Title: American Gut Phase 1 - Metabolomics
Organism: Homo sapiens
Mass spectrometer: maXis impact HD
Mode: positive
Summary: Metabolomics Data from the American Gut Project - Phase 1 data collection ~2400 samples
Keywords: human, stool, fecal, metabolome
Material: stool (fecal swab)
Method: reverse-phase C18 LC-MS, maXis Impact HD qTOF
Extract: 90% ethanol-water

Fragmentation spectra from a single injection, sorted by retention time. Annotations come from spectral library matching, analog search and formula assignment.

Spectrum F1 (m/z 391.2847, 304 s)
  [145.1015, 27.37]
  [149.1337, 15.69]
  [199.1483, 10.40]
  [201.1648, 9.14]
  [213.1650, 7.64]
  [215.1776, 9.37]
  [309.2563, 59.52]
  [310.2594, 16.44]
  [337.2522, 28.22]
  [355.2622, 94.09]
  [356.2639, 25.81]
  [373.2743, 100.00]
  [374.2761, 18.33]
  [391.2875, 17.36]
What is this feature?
[M+H]+ of C24H38O4. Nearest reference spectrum 12-Ketolithocholic acid, CC(CCC(=O)O)C1CCC2C3CCC4CC(O)CCC4(C)C3CC(=O)C12C; the fit is partial, so an isomer is as likely.
Assigned peaks: m/z 145.1015 C11H13+; m/z 199.1483 C15H19+ (loss of C9H20O4); m/z 309.2563 C23H33+ (loss of CH6O4); m/z 337.2522 C24H33O+ (loss of 3 H2O); m/z 355.2622 C24H35O2+ (loss of 2 H2O); m/z 373.2743 C24H37O3+ (loss of H2O); m/z 391.2875 precursor

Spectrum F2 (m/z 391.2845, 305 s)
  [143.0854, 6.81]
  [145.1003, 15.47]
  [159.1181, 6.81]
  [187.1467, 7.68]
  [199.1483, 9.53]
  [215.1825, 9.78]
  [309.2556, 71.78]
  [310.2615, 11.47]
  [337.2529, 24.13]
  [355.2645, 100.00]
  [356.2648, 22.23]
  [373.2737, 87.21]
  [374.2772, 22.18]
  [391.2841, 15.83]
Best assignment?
Tentative: 12-Ketolithocholic acid (C24H38O4, [M+H]+), CC(CCC(=O)O)C1CCC2C3CCC4CC(O)CCC4(C)C3CC(=O)C12C, or a close isomer.
Assigned peaks: m/z 145.1003 C11H13+; m/z 199.1483 C15H19+ (loss of C9H20O4); m/z 309.2556 C23H33+ (loss of CH6O4); m/z 337.2529 C24H33O+ (loss of 3 H2O); m/z 355.2645 C24H35O2+ (loss of 2 H2O); m/z 373.2737 C24H37O3+ (loss of H2O); m/z 391.2841 precursor

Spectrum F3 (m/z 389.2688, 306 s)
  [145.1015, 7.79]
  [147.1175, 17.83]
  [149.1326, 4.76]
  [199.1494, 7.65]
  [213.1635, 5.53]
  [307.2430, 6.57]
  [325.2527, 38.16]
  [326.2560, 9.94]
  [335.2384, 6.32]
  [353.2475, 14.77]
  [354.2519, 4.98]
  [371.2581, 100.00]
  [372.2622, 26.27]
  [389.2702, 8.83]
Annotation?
Ion formula C24H37O4+; adduct and structure open. Class: Steroids and steroid derivatives.
Assigned peaks: m/z 145.1015 C11H13+; m/z 147.1175 C11H15+; m/z 149.1326 C11H17+; m/z 213.1635 C16H21+ (loss of C8H16O4); m/z 307.2430 C23H31+ (loss of CH6O4); m/z 325.2527 C23H33O+ (loss of CH2O2 + H2O); m/z 335.2384 C24H31O+ (loss of 3 H2O); m/z 353.2475 C24H33O2+ (loss of 2 H2O); m/z 371.2581 C24H35O3+ (loss of H2O); m/z 389.2702 precursor

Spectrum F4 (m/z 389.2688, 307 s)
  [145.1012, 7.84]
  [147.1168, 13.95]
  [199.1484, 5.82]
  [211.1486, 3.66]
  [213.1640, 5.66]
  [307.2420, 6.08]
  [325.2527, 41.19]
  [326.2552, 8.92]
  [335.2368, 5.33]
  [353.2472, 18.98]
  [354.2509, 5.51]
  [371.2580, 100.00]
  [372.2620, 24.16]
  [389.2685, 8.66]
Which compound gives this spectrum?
Ion formula C24H37O4+; adduct and structure open.
Assigned peaks: m/z 145.1012 C11H13+; m/z 147.1168 C11H15+; m/z 199.1484 C15H19+ (loss of C9H18O4); m/z 213.1640 C16H21+ (loss of C8H16O4); m/z 307.2420 C23H31+ (loss of CH6O4); m/z 325.2527 C23H33O+ (loss of CH2O2 + H2O); m/z 335.2368 C24H31O+ (loss of 3 H2O); m/z 353.2472 C24H33O2+ (loss of 2 H2O); m/z 371.2580 C24H35O3+ (loss of H2O); m/z 389.2685 precursor

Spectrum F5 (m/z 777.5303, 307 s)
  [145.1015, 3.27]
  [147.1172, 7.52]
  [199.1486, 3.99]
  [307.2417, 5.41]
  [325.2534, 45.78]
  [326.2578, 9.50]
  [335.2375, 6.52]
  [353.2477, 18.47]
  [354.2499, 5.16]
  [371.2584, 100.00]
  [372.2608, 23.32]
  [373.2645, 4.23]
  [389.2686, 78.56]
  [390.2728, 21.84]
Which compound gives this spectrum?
Ion formula C48H73O8+; adduct and structure open.
Assigned peaks: m/z 147.1172 C11H15+; m/z 307.2417 C23H31+; m/z 325.2534 C23H33O+; m/z 335.2375 C24H31O+; m/z 353.2477 C24H33O2+; m/z 371.2584 C24H35O3+; m/z 389.2686 C24H37O4+

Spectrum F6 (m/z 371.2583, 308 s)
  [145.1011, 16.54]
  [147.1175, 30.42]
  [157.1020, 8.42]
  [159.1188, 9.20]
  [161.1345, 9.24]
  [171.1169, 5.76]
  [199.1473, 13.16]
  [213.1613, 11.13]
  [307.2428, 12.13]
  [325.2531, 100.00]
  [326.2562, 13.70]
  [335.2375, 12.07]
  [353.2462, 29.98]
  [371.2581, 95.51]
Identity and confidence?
Ion formula C24H35O3+; adduct and structure open.
Assigned peaks: m/z 145.1011 C11H13+; m/z 147.1175 C11H15+; m/z 171.1169 C13H15+; m/z 199.1473 C15H19+ (loss of C9H16O3); m/z 307.2428 C23H31+ (loss of CH2O2 + H2O); m/z 325.2531 C23H33O+ (loss of CH2O2); m/z 335.2375 C24H31O+ (loss of 2 H2O); m/z 353.2462 C24H33O2+ (loss of H2O); m/z 371.2581 precursor

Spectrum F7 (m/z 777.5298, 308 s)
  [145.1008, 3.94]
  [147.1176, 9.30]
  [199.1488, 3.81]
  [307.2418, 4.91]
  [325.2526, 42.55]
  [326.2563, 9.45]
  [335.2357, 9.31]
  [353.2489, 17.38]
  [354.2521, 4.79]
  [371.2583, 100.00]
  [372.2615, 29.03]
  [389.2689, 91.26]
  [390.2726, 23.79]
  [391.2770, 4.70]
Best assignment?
Ion formula C48H73O8+; adduct and structure open.
Assigned peaks: m/z 307.2418 C23H31+; m/z 325.2526 C23H33O+; m/z 335.2357 C24H31O+; m/z 353.2489 C24H33O2+; m/z 371.2583 C24H35O3+; m/z 389.2689 C24H37O4+

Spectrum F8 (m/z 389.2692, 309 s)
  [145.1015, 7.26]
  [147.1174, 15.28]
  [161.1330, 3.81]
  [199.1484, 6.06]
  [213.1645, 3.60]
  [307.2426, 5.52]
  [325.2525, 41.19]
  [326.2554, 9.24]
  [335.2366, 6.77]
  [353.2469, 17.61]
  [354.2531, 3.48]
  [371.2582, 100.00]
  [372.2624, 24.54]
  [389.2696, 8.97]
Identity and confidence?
Ion formula C24H37O4+; adduct and structure open.
Assigned peaks: m/z 145.1015 C11H13+; m/z 147.1174 C11H15+; m/z 199.1484 C15H19+ (loss of C9H18O4); m/z 307.2426 C23H31+ (loss of CH6O4); m/z 325.2525 C23H33O+ (loss of CH2O2 + H2O); m/z 335.2366 C24H31O+ (loss of 3 H2O); m/z 353.2469 C24H33O2+ (loss of 2 H2O); m/z 371.2582 C24H35O3+ (loss of H2O); m/z 389.2696 precursor

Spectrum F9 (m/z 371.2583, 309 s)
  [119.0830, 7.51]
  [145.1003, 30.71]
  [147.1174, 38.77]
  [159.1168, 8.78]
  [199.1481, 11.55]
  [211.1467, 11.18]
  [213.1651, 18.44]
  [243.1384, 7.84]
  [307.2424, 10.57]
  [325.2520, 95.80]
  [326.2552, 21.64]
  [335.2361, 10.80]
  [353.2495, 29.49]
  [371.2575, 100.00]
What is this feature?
Ion formula C24H35O3+; adduct and structure open. Class: Steroids and steroid derivatives.
Assigned peaks: m/z 145.1003 C11H13+; m/z 147.1174 C11H15+; m/z 159.1168 C12H15+; m/z 199.1481 C15H19+ (loss of C9H16O3); m/z 211.1467 C16H19+ (loss of C8H16O3); m/z 243.1384 C16H19O2+ (loss of C8H16O); m/z 307.2424 C23H31+ (loss of CH2O2 + H2O); m/z 325.2520 C23H33O+ (loss of CH2O2); m/z 335.2361 C24H31O+ (loss of 2 H2O); m/z 371.2575 precursor

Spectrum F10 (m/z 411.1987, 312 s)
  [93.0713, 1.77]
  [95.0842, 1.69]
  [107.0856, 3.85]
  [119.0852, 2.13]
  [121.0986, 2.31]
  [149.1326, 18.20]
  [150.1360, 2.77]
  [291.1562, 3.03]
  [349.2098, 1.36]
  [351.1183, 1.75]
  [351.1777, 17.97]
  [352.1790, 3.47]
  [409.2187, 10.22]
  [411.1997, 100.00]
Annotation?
Likely formula C19H32O8 ([M+Na]+, ion C19H32NaO8+).
Assigned peaks: m/z 107.0856 C8H11+; m/z 119.0852 C9H11+; m/z 149.1326 C11H17+; m/z 291.1562 C15H24NaO4+ (loss of C4H8O4); m/z 351.1777 C17H28NaO6+ (loss of C2H4O2); m/z 411.1997 precursor

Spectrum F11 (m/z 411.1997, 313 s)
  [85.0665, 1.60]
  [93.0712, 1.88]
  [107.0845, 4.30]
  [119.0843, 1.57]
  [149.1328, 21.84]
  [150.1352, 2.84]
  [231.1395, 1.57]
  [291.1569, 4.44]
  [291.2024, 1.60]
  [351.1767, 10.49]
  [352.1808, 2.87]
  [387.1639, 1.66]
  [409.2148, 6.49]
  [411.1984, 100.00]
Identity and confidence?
Likely formula C19H32O8 ([M+Na]+, ion C19H32NaO8+). Class: Carboxylic acids and derivatives.
Assigned peaks: m/z 107.0845 C8H11+; m/z 119.0843 C9H11+; m/z 149.1328 C11H17+; m/z 351.1767 C17H28NaO6+ (loss of C2H4O2); m/z 411.1984 precursor

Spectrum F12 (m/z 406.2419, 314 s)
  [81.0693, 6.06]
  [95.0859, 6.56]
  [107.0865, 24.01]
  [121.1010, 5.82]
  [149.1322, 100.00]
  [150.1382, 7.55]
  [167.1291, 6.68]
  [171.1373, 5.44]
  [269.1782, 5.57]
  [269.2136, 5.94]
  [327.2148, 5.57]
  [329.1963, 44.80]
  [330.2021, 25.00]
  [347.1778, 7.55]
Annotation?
Likely formula C19H32O8 ([M+NH4]+, ion C19H36NO8+).
Assigned peaks: m/z 81.0693 C6H9+; m/z 95.0859 C7H11+; m/z 121.1010 C9H13+; m/z 149.1322 C11H17+; m/z 171.1373 C10H19O2+; m/z 327.2148 C18H31O5+ (loss of CH5NO3); m/z 329.1963 C17H29O6+ (loss of C2H7NO2)

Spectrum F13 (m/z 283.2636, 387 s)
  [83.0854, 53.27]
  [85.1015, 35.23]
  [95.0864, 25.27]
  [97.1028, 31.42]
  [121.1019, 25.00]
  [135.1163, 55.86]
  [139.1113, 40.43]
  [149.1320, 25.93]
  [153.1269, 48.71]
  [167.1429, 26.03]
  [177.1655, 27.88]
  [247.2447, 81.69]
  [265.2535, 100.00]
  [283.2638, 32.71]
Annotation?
Ion formula C18H35O2+; adduct and structure open.
Assigned peaks: m/z 83.0854 C6H11+; m/z 85.1015 C6H13+ (loss of C12H22O2); m/z 121.1019 C9H13+ (loss of C9H22O2); m/z 135.1163 C10H15+ (loss of C8H20O2); m/z 139.1113 C9H15O+ (loss of C9H20O); m/z 149.1320 C11H17+ (loss of C7H18O2); m/z 153.1269 C10H17O+ (loss of C8H18O); m/z 167.1429 C11H19O+ (loss of C7H16O); m/z 265.2535 C18H33O+ (loss of H2O); m/z 283.2638 precursor

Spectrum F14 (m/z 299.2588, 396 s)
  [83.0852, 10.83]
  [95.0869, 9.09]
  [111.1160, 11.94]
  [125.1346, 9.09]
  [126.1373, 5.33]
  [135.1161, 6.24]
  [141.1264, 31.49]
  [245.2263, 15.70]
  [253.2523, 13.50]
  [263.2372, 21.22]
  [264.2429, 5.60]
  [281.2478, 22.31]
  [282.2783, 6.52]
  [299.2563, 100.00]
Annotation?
Ion formula C18H35O3+; adduct and structure open.
Assigned peaks: m/z 83.0852 C6H11+; m/z 111.1160 C8H15+ (loss of C10H20O3); m/z 135.1161 C10H15+ (loss of C8H20O3); m/z 141.1264 C9H17O+ (loss of C9H18O2); m/z 245.2263 C18H29+ (loss of 3 H2O); m/z 253.2523 C17H33O+ (loss of CH2O2); m/z 263.2372 C18H31O+ (loss of 2 H2O); m/z 281.2478 C18H33O2+ (loss of H2O); m/z 299.2563 precursor

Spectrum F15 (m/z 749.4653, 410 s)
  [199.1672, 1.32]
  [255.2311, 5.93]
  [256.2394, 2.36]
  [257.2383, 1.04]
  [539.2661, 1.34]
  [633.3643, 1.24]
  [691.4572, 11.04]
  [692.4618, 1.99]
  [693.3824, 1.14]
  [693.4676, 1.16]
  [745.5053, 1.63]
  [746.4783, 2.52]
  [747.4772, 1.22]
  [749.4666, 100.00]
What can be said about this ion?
Ion C44H58FN8O2+; neutral C44H57FN8O2, RDBE 20; structure open.
Assigned peaks: m/z 255.2311 C16H31O2+; m/z 539.2661 C30H32FN8O+; m/z 633.3643 C37H45N8O2+ (loss of C7H13F); m/z 691.4572 C42H56FN8+ (loss of C2H2O2); m/z 693.4676 C43H58FN6O+ (loss of CN2O); m/z 749.4666 precursor

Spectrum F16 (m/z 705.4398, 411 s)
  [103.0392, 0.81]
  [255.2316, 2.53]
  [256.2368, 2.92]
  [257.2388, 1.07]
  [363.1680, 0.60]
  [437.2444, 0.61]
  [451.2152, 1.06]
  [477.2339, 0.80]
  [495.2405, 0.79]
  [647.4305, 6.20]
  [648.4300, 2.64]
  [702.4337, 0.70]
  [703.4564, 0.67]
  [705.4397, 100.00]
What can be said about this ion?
Likely formula C34H66O13 ([M+Na]+, ion C34H66NaO13+).
Assigned peaks: m/z 103.0392 C4H7O3+; m/z 255.2316 C16H31O2+; m/z 647.4305 C32H64NaO11+ (loss of C2H2O2); m/z 705.4397 precursor
Structure candidates for C34H66O13 [M+Na]+, most likely first: 0.22 CCCCCCCCCCCCCC(=O)OCCOCCOCCOCCOCCOCCOCCOCCOCCOCC(=O)O (in silico); 0.78 something else

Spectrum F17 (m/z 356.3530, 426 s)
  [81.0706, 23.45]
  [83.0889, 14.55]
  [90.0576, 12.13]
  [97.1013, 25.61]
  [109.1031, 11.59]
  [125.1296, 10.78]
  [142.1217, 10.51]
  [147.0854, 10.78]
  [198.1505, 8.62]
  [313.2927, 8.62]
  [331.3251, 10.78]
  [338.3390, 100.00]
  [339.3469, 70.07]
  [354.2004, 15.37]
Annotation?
Ion formula C22H46NO2+; adduct and structure open.
Assigned peaks: m/z 81.0706 C6H9+; m/z 97.1013 C7H13+; m/z 142.1217 C8H16NO+; m/z 338.3390 C22H44NO+ (loss of H2O)

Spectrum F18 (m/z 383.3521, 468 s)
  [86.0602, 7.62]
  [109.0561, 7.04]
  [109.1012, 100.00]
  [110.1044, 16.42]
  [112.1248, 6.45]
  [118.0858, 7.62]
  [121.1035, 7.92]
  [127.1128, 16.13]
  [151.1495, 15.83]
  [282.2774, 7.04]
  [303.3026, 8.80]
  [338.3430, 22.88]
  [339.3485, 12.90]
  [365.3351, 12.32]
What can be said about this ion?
Ion formula C24H47O3+; adduct and structure open.
Assigned peaks: m/z 109.1012 C8H13+; m/z 303.3026 C22H39+ (loss of C2H8O3)

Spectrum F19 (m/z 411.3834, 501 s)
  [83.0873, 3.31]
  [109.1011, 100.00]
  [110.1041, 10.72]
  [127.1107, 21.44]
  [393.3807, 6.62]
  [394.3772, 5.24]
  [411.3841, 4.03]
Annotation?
Ion formula C26H51O3+; adduct and structure open.
Assigned peaks: m/z 109.1011 C8H13+; m/z 127.1107 C8H15O+; m/z 411.3841 precursor

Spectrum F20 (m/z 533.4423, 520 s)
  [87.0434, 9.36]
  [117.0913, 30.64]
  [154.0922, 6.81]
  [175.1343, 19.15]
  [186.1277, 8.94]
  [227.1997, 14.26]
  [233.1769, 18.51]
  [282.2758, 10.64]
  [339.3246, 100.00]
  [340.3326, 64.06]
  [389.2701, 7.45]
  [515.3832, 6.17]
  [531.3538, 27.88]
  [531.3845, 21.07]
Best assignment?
Likely formula C30H60O7 ([M+H]+, ion C30H61O7+).
Assigned peaks: m/z 87.0434 C4H7O2+; m/z 117.0913 C6H13O2+; m/z 227.1997 C14H27O2+; m/z 339.3246 C22H43O2+ (loss of C8H18O5)
Structure candidates for C30H60O7 [M+H]+, most likely first: 0.15 CCCCCCCCCCCCCCCCCCCC(=O)OCCOCCOCCOCCOCCO (in silico); 0.85 something else
